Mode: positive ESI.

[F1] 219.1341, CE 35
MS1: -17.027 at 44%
56.9649;2  70.0652;19(C4H8N+)
72.0808;100(C4H10N+)  86.0600;5(C4H8NO+)
86.0966;2  136.9309;5
154.9417;3  172.9521;4
174.0759;4  219.1339;8(precursor)
Interpretation: C9H19N2O4+; most likely C9H18N2O4 as [M+H]+. No structure assigned. Eluted at 130 s.

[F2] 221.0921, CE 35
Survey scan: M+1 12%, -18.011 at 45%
56.9650;10  82.0289;2
84.9598;19  94.0652;4(C6H8N+)
104.0496;2  128.9858;2
130.0652;100(C9H8N+ (C2H5NO3 lost))  132.0445;54(C8H6NO+ (C3H7NO2 lost))
148.0757;3  157.0760;50(C10H9N2+ (CH2O2 + H2O lost))
158.0600;70(C10H8NO+ (CH5NO2 lost))  175.0503;2
175.0866;61(C10H11N2O+ (CH2O2 lost))  203.0815;17(C11H11N2O2+ (H2O lost))
204.0655;2  221.0922;5(precursor)
Interpretation: C11H13N2O3+; most likely C11H12N2O3 as [M+H]+. No structure assigned. Class: Indoles and derivatives. Eluted at 142 s.
Chance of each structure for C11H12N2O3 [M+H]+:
Oxindolylalanine, NC(CC1C(=O)Nc2ccccc21)C(=O)O 39%
2-amino-3-(3-hydroxyindol-3-yl)propanoic acid, NC(CC1(O)C=Nc2ccccc21)C(=O)O 5%
2-(3-amino-2-oxo-3,4-dihydro-1H-quinolin-4-yl)acetic acid, NC1C(=O)Nc2ccccc2C1CC(=O)O 4%
NC1CC2(O)C(O)c3ccccc3N2C1=O (in silico) 3%
other 49%

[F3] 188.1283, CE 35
54.9241;2  55.0181;2
55.0543;10(C4H7+)  56.0495;8(C3H6N+)
56.9650;5  57.0699;2
67.0544;3  72.0808;9(C4H10N+)
82.0652;5(C5H8N+)  84.0808;100(C5H10N+)
84.9598;3  98.0794;3
102.0551;3  102.0913;53(C5H12NO+ (C4H6O2 lost))
130.0861;52(C6H12NO2+ (C3H6O lost))  142.1228;3
Interpretation: C9H18NO3+; most likely C9H17NO3 as [M+H]+. No structure assigned. Eluted at 116 s.
Chance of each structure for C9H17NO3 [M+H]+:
CCC(NC(C)CC(C)=O)C(=O)O (in silico) 20%
CC(=O)CC(C)NC(C)(C)C(=O)O 12%
3-methyl-2-(3-oxobutylamino)butanoic acid, CC(=O)CCNC(C(=O)O)C(C)C 3%
other 65%

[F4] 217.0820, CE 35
56.0496;68(C3H6N+)  58.0653;6(C3H8N+)
70.0652;10(C4H8N+)  72.0809;6(C4H10N+)
74.0601;3  84.0808;6(C5H10N+)
86.0602;4  100.0760;6(C5H10NO+)
102.0550;100(C4H8NO2+)  114.0553;3
123.8784;3  130.0499;28(C5H8NO3+ (C3H5NO2 lost))
143.0814;14(C6H11N2O2+ (C2H2O3 lost))  145.0974;3
170.1905;3  171.0760;5(C7H11N2O3+ (CH2O2 lost))
189.0869;34(C7H13N2O4+ (CO lost))  217.0822;4(precursor)
Interpretation: C8H13N2O5+; most likely C8H12N2O5 as [M+H]+. No structure assigned. Class: Carboxylic acids and derivatives. Eluted at 127 s.
Chance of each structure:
2-[4-(carboxymethyl)-3-oxopiperazin-1-yl]acetic acid, O=C(O)CN1CCN(CC(=O)O)C(=O)C1 as [M+H]+ 29%
Ethylenediaminetriacetic acid, O=C(O)CNCCN(CC(=O)O)CC(=O)O as [M+H-H2O]+ 18%
other 53%

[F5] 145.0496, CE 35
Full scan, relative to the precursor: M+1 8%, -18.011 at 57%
53.0387;17(C4H5+ (C2H4O4 lost))  55.0179;17(C3H3O+ (C3H6O3 lost))
56.0495;6  56.9649;12
57.0336;12(C3H5O+ (C3H4O3 lost))  58.0652;10
69.0335;6(C4H5O+ (C2H4O3 lost))  71.0128;9(C3H3O2+ (C3H6O2 lost))
71.0492;39(C4H7O+ (C2H2O3 lost))  75.0261;7
81.0335;11(C5H5O+ (CH2O2 + H2O lost))  83.0128;36(C4H3O2+ (C2H6O2 lost))
84.9597;24  85.0284;16(C4H5O2+ (C2H4O2 lost))
99.0441;100(C5H7O2+ (CH2O2 lost))  101.0233;7(C4H5O3+ (C2H4O lost))
127.0389;18(C6H7O3+ (H2O lost))  145.0493;17(precursor)
Interpretation: The ion is C6H9O4+. Eluted at 132 s.

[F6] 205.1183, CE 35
56.0496;21(C3H6N+)  57.0700;6(C4H9+)
65.0387;4  70.0652;5(C4H8N+)
72.0445;15(C3H6NO+)  72.0809;100(C4H10N+)
73.0285;3  85.0284;5(C4H5O2+)
86.0319;2  102.0550;9(C4H8NO2+)
116.0706;16(C5H10NO2+ (C3H7NO2 lost))  121.0285;5
130.0499;47(C5H8NO3+ (C3H9NO lost))  132.0654;5(C5H10NO3+ (C3H7NO lost))
149.0232;18  160.0604;3
205.1182;8(precursor)
Interpretation: The ion is C8H17N2O4+. Eluted at 107 s.

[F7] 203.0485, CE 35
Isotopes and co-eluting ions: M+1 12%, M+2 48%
58.0653;5(C3H8N+)  58.9951;54(C2H3S+)
72.0445;5(C3H6NO+)  84.9597;9
86.9899;12(C3H3OS+)  88.0217;7(C3H6NS+)
89.0386;13(C7H5+)  100.0216;100(C4H6NS+)
116.0165;65(C4H6NOS+ (C3H5NO2 lost))  125.1072;7
130.0649;4  132.0680;7
144.0113;14(C5H6NO2S+ (C2H5NO lost))  157.0427;12(C6H9N2OS+ (CH2O2 lost))
157.0608;4  161.0820;30
162.0217;18(C5H8NO3S+ (C2H3N lost))  203.0484;17(precursor)
Interpretation: The ion is C7H11N2O3S+. Eluted at 152 s.
Chance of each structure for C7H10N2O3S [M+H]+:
CC1=NC(C(=O)NCC(=O)O)CS1 (in silico) 19%
other 81%

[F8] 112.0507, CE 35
52.0183;3(C3H2N+ (CH4N2O lost))  55.0543;3
57.0183;2  57.0484;3
67.0292;5(C3H3N2+ (CH3NO lost))  68.0132;8(C3H2NO+ (CH4N2 lost))
68.0495;6  69.0448;14(C3H5N2+ (HNCO lost))
75.9949;3  84.0443;3
94.0288;5  94.0400;5(C4H4N3+ (H2O lost))
95.0240;53(C4H3N2O+ (NH3 lost))  99.0284;3
104.8623;3  112.0505;100(precursor)
Interpretation: Tentative: Cytosine (C4H5N3O, [M+H]+), Nc1ccnc(=O)[nH]1, or a close isomer. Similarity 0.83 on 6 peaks. Eluted at 148 s.

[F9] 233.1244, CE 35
60.0557;9  70.0652;100(C4H8N+)
71.0492;30(C4H7O+)  72.0808;33(C4H10N+)
76.0393;24(C2H6NO2+)  102.0549;12(C4H8NO2+)
112.0869;19(C5H10N3+)  113.0708;13(C5H9N2O+)
114.0549;42(C5H8NO2+)  128.0705;80(C6H10NO2+)
130.0497;9(C5H8NO3+)  130.0974;9(C5H12N3O+)
138.0662;9(C6H8N3O+ (C2H9NO3 lost))  141.0658;16(C6H9N2O2+ (C2H8N2O2 lost))
146.0810;9(C6H12NO3+ (C2H5N3O lost))  174.0759;30(C7H12NO4+ (CH5N3 lost))
216.0979;9(C8H14N3O4+ (NH3 lost))  233.1243;66(precursor)
Interpretation: C8H17N4O4+; most likely C8H16N4O4 as [M+H]+. No structure assigned. Class: Carboxylic acids and derivatives. Eluted at 133 s.
Chance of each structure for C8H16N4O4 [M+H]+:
COC(=O)NC(CCCN=C(N)N)C(=O)O 39%
other 61%

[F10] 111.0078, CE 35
51.9142;2  55.0182;13(C3H3O+ (C2O2 lost))
55.0546;12  65.0387;5
68.0372;3  68.0498;7
68.9974;100(C3HO2+ (C2H2O lost))  69.0702;3
78.9975;4  82.0528;5
83.0495;5  83.0608;8
94.0290;4  94.9750;3
95.8637;3  97.0400;9
Interpretation: The ion is C5H3O3+. May be an in-source fragment. Eluted at 103 s.

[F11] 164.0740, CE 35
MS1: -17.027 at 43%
55.9345;4  55.9454;8
56.0496;100(C3H6N+)  61.0107;90(C2H5S+)
84.0446;3(C4H6NO+ (C2H8OS lost))  84.9598;2
87.0263;16(C4H7S+ (C2H7NO2 lost))  88.0393;13(C3H6NO2+ (C3H8S lost))
92.0576;2  99.9352;4
100.0757;4  104.0528;55(C4H10NS+ (C2H4O2 lost))
116.0706;10(C5H10NO2+ (CH4S lost))  117.9456;8
118.0653;2  127.0183;3
132.0887;3  147.0473;19(C6H11O2S+ (NH3 lost))
Interpretation: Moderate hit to Methionine methyl ester, COC(=O)C(N)CCSC; C6H13NO2S as [M+H]+. The formula is firmer than the structure. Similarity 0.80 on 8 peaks. Eluted at 157 s.

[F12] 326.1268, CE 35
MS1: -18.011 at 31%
61.0109;15(C2H5S+)  73.0109;4(C3H5S+)
75.0264;3  87.0416;3
87.0443;15(C4H7O2+)  93.0369;3
101.0059;6(C4H5OS+)  119.0164;23(C4H7O2S+)
120.8862;2  147.0477;100(C6H11O2S+)
202.8273;2  242.0850;8(C11H16NO3S+ (CH8O4 lost))
263.8954;2  272.0958;2
290.1067;6(C12H20NO5S+ (2 H2O lost))  308.1172;35(C12H22NO6S+ (H2O lost))
326.1275;7(precursor)
Interpretation: C12H24NO7S+; most likely C12H23NO7S as [M+H]+. No structure assigned. Eluted at 156 s.

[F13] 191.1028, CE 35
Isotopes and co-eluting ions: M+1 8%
56.0496;53(C3H6N+)  56.9649;5
58.0652;95(C3H8N+)  69.0336;5(C4H5O+)
70.0652;17(C4H8N+)  73.0107;8
86.9899;5  86.9927;10
88.0759;6(C4H10NO+)  90.0551;7(C3H8NO2+)
102.0550;45(C4H8NO2+ (C3H7NO2 lost))  105.0033;26
116.0706;100(C5H10NO2+ (C2H5NO2 lost))  132.0656;8(C5H10NO3+ (C2H5NO lost))
145.0975;8(C6H13N2O2+ (CH2O2 lost))  160.0604;5(C6H10NO4+ (CH5N lost))
173.0926;5(C7H13N2O3+ (H2O lost))  191.1026;14(precursor)
Interpretation: C7H15N2O4+; most likely C7H14N2O4 as [M+H]+. No structure assigned. Eluted at 120 s.
Chance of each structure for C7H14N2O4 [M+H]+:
2-[2-[carboxymethyl(methyl)amino]ethylamino]acetic acid, CN(CCNCC(=O)O)CC(=O)O (in silico) 11%
CC(NCCNCC(=O)O)C(=O)O (in silico) 6%
other 83%

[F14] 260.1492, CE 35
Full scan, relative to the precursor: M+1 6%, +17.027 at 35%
60.0809;11(C3H10N+)  71.0492;9(C4H7O+)
84.0808;3  85.0285;100(C4H5O2+)
99.0441;65(C5H7O2+)  117.0546;2
144.1019;5(C7H14NO2+)  180.1017;3
201.0756;7(C9H13O5+ (C3H9N lost))  260.1490;31(precursor)
Interpretation: Level 3: CAR 5:1;O | C12H21NO5 | [M+H]+. The places of the oxygens and of any double bond are not determined. Eluted at 151 s.

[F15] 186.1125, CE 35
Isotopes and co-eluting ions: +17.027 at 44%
79.0543;37(C6H7+)  82.0652;18(C5H8N+)
83.0493;24(C5H7O+)  84.0444;26(C4H6NO+)
91.0542;29(C7H7+ (C2H9NO3 lost))  93.0699;50(C7H9+ (C2H7NO3 lost))
95.0492;18(C6H7O+ (C3H9NO2 lost))  95.0856;16(C7H11+ (C2H5NO3 lost))
105.0699;41(C8H9+ (CH7NO3 lost))  107.0856;22(C8H11+ (CH5NO3 lost))
109.0647;16(C7H9O+ (C2H7NO2 lost))  122.0965;18(C8H12N+ (CH2O2 + H2O lost))
123.0803;28(C8H11O+ (CH5NO2 lost))  128.0706;20(C6H10NO2+ (C3H6O lost))
150.0911;80(C9H12NO+ (2 H2O lost))  151.0751;47(C9H11O2+ (H2O + NH3 lost))
168.1019;77(C9H14NO2+ (H2O lost))  186.1123;100(precursor)
Interpretation: C9H16NO3+; most likely C9H15NO3 as [M+H]+. No structure assigned. Eluted at 138 s.

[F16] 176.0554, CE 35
56.0496;12(C3H6N+)  56.9649;9
58.0652;5(C3H8N+)  58.9951;2
72.0445;9(C3H6NO+)  74.0601;64(C3H8NO+)
76.0217;2  84.9598;4
88.0394;3  102.0550;100(C4H8NO2+ (C2H2O3 lost))
130.0499;25(C5H8NO3+ (CH2O2 lost))
Interpretation: The ion is C6H10NO5+. Class: Carboxylic acids and derivatives. Eluted at 161 s.

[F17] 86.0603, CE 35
50.9120;1  56.0496;4(C3H6N+ (CH2O lost))
56.9648;3  57.0574;4
58.0652;3(C3H8N+ (CO lost))  68.0496;1(C4H6N+ (H2O lost))
69.0335;7(C4H5O+ (NH3 lost))  69.0699;7
86.0601;100(precursor)
Interpretation: The ion is C4H8NO+. May be an in-source fragment. Eluted at 150 s.

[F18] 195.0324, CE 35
55.0179;33(C3H3O+)  58.9951;7(C2H3S+)
62.9901;5(CH3OS+)  73.0285;35(C3H5O2+)
77.0057;16(C2H5OS+)  84.9596;3
105.0004;100(C3H5O2S+ (C3H6O3 lost))  105.1333;4
132.0853;3  161.8413;3
188.0568;4  192.8935;4
Interpretation: C6H11O5S+; most likely C6H10O5S as [M+H]+. No structure assigned. Eluted at 110 s.
Chance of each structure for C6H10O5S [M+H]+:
3-(2-carboxyethylsulfinyl)propanoic acid, O=C(O)CCS(=O)CCC(=O)O 41%
other 59%

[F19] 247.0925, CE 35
56.0496;13(C3H6N+)  56.9649;5
60.0445;10(C2H6NO+)  70.0652;19(C4H8N+)
74.0601;26(C3H8NO+)  86.0601;36(C4H8NO+)
86.0965;28(C5H12N+)  88.0394;16(C3H6NO2+)
102.0550;26(C4H8NO2+)  114.0550;30(C5H8NO2+)
116.0707;11(C5H10NO2+)  132.0656;100(C5H10NO3+)
158.1541;4  160.0605;91(C6H10NO4+ (C3H5NO2 lost))
175.0284;4  188.0792;6
193.0385;8  247.0928;6(precursor)
Interpretation: The ion is C9H15N2O6+. Eluted at 152 s.
Chance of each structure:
O=C(O)CN(CO)CCN(CC(=O)O)CC(=O)O as [M+H-H2O]+ 17%
C=[N+](CCN(CC(=O)O)CC(=O)O)CC(=O)O as [M]+ 6%
other 77%

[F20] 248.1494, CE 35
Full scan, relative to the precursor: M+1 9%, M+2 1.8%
56.0497;3  56.9650;3
70.0653;12(C4H8N+)  74.0602;4
85.0286;11(C4H5O2+)  86.0320;6
86.0602;6(C4H8NO+)  88.0395;2
88.0759;3  114.0552;3
116.0708;100(C5H10NO2+)  132.0657;14(C5H10NO3+)
143.0018;2  160.0606;15(C6H10NO4+ (C5H12O lost))
Interpretation: The ion is C11H22NO5+. Class: Carboxylic acids and derivatives. Eluted at 100 s.

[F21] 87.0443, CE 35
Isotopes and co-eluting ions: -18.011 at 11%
56.0497;14  57.0576;17
59.0494;56(C3H7O+ (CO lost))  69.0338;28(C4H5O+ (H2O lost))
69.0702;26  87.0444;100(precursor)
Interpretation: C4H7O2+; most likely C4H6O2 as [M+H]+. No structure assigned. Eluted at 130 s.
Chance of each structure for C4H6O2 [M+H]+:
gamma-Butyrolactone, O=C1CCCO1 31%
CC(=O)C(C)=O 7%
Crotonic acid, CC=CC(=O)O 6%
other 56%

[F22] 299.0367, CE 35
74.0060;98(C2H4NS+)  88.0394;8(C3H6NO2+)
120.0113;75(C3H6NO2S+)  131.9571;7(C3H2NOS2+)
131.9940;7(C4H6NS2+)  132.0112;12(C4H6NO2S+)
132.0289;11(C4H6NO4+)  132.0654;21(C5H10NO3+)
134.0271;12(C4H8NO2S+)  150.0219;7(C4H8NO3S+)
159.9523;16(C4H2NO2S2+)  160.0603;19(C6H10NO4+)
177.9988;21(C5H8NO2S2+)  178.0167;100(C5H8NO4S+)
180.0323;11(C5H10NO4S+)  191.9782;27(C5H6NO3S2+)
253.0307;13(C7H13N2O4S2+ (CH2O2 lost))  299.0370;8(precursor)
Interpretation: C8H15N2O6S2+; most likely C8H14N2O6S2 as [M+H]+. No structure assigned. Eluted at 141 s.
Chance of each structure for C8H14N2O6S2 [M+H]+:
COC(=O)NC(CSSCC(N)C(=O)O)C(=O)O 49%
NC(CSSCC(N)C(=O)OCC(=O)O)C(=O)O 4%
other 47%

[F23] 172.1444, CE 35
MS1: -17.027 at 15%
55.0545;3  56.0496;7(C3H6N+)
68.0497;4  70.0654;3
72.0446;4(C3H6NO+)  72.0809;15(C4H10N+)
82.0654;4  84.0809;3
88.0218;5  95.0241;5
97.0286;5  101.0711;3
112.0507;16  113.0711;71(C5H9N2O+ (C3H9N lost))
128.0456;3  154.1226;3
155.1180;100(C8H15N2O+ (NH3 lost))  172.1446;19(precursor)
Interpretation: C8H18N3O+; most likely C8H17N3O as [M+H]+. No structure assigned. Eluted at 147 s.

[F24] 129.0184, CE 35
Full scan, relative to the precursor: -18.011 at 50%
55.0543;4  57.0336;5(C3H5O+ (C2O3 lost))
68.9972;100(C3HO2+ (C2H4O2 lost))  69.0336;12
82.0652;3  83.0492;2
83.0606;2  83.0685;3
84.0445;4  84.0808;4
87.0077;3  129.0182;3(precursor)
Interpretation: The ion is C5H5O4+. May be an in-source fragment. Eluted at 107 s.

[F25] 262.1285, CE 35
56.9648;2  57.0337;3
58.0652;5(C3H8N+)  59.0730;6
60.0808;15(C3H10N+)  73.0284;2
85.0284;100(C4H5O2+)  103.0390;3
114.0661;5  129.0181;2
130.0498;9(C5H8NO3+)  139.0389;3
144.1017;8(C7H14NO2+)  151.8319;2
171.9934;2  175.0315;8
218.1386;5(C10H20NO4+ (CO2 lost))  262.1283;33(precursor)
Interpretation: Level 3: CAR 4:1;O2 | C11H19NO6 | [M+H]+. Eluted at 129 s.

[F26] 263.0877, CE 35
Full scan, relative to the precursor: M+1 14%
56.0495;15(C3H6N+)  69.0700;3
85.0284;12(C4H5O2+)  86.0318;6
86.0964;40(C5H12N+)  102.0549;7(C4H8NO2+)
114.0548;2  130.0498;100(C5H8NO3+)
130.0861;2  130.1225;3
132.0654;2  132.1018;20(C6H14NO2+)
Interpretation: C9H15N2O7+; most likely C9H14N2O7 as [M+H]+. No structure assigned. Eluted at 104 s.

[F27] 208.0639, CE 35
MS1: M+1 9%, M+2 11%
56.9649;53  58.9951;25(C2H3S+)
69.0336;30(C4H5O+)  73.0108;35(C3H5S+)
76.0215;6(C2H6NS+)  84.9598;50
85.9632;8  86.9900;16(C3H3OS+)
87.0441;35(C4H7O2+)  100.9911;12
101.0056;31(C4H5OS+)  101.9946;9
105.0005;8(C3H5O2S+)  119.0161;100(C4H7O2S+ (C3H7NO2 lost))
180.0255;6  187.9390;5
191.0370;28(C7H11O4S+ (NH3 lost))  198.0370;6
Interpretation: The ion is C7H14NO4S+. Class: Carboxylic acids and derivatives. Eluted at 121 s.

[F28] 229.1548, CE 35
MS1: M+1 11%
58.0652;9(C3H8N+)  60.0809;9(C3H10N+)
61.0842;3  70.0652;40(C4H8N+)
71.0686;19  72.0445;2
72.0809;6(C4H10N+)  96.0809;2
100.0758;100(C5H10NO+)  114.0551;4(C5H8NO2+)
114.0915;10(C6H12NO+)  115.0584;3
115.0947;2  125.0792;2
142.0863;16(C7H12NO2+ (C4H9NO lost))  143.0897;28
213.1596;2
Interpretation: The ion is C11H21N2O3+. Eluted at 133 s.
Chance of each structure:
Tmap, CC(C(=O)N1CCCC1C(=O)[O-])[N+](C)(C)C as [M]+ 23%
C[N+](C)(C)CCC(=O)N1CCCC1C(=O)O as [M]+ (in silico) 3%
other 74%

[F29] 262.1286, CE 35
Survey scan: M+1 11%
56.9648;3  57.0336;2
60.0808;12(C3H10N+)  73.0284;3
84.0808;4  85.0284;100(C4H5O2+)
101.0233;7(C4H5O3+)  103.0390;7(C4H7O3+)
129.0182;4(C5H5O4+)  130.0499;3
139.0026;2  144.1017;3
166.0260;8  175.0314;9
203.0551;4  262.1285;27(precursor)
Interpretation: Lipid: CAR 4:1;O2 (C11H19NO6, [M+H]+). Eluted at 101 s.

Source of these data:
Acquired on: Thermo Orbitrap ID-X tribrid
Study design: Plasma metabolomics of adult COVID-19 patients to find metabolite changes linked to disease severity (non-severe outpatients versus severe hospitalized patients).
Sample metadata: run type: pooled QC; chromatography: Reversed phase; Thermo Accucore C18 (100 2.1mm, 2.6um); material: Blood (plasma)
Data set: Metabolomics of COVID patients
Accession: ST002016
